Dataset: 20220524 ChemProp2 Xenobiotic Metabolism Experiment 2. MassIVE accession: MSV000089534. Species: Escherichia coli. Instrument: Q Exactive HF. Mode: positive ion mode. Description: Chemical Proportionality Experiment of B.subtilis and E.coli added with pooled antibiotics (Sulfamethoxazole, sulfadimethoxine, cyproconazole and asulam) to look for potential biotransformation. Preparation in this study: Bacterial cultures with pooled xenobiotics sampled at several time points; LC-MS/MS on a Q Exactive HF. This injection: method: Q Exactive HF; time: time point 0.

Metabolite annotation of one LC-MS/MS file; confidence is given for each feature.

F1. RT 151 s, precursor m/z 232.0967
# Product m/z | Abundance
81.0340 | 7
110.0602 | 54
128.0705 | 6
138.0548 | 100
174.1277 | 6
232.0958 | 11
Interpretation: C13H14NO3+; most likely C13H13NO3 as [M+H]+. No structure assigned. Confidence 0.76.
Fragment ions: 232.0958 C13H14NO3+ precursor; 138.0548 C7H8NO2+ (C6H6O lost); 128.0705 C6H10NO2+; 110.0602 C6H8NO+; 81.0340 C5H5O+
Ranked candidates for C13H13NO3 [M+H]+: 13% C#CCCC(=O)NCC(=O)Oc1ccccc1 (in silico); 12% O=C1NCCC=C1CC(=O)c1ccc(O)cc1; 75% other

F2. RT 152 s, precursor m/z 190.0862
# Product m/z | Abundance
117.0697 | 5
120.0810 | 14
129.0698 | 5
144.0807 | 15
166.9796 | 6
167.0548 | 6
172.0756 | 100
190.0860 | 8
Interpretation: C11H12NO2+; most likely C11H11NO2 as [M+H]+. No structure assigned. Confidence 0.86.
Fragment ions: 190.0860 C11H12NO2+ precursor; 172.0756 C11H10NO+ (H2O lost); 144.0807 C10H10N+ (CH2O2 lost); 129.0698 C10H9+ (CH3NO2 lost); 120.0810 C8H10N+ (C3H2O2 lost); 117.0697 C9H9+ (C2H3NO2 lost)

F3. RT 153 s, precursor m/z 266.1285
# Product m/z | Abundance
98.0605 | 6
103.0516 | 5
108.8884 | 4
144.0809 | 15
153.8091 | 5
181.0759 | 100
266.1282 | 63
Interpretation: Ion formula C16H16N3O+; adduct and structure open. Confidence 0.99.
Fragment ions: 266.1282 C16H16N3O+ precursor; 181.0759 C12H9N2+ (C4H7NO lost); 144.0809 C10H10N+; 98.0605 C5H8NO+
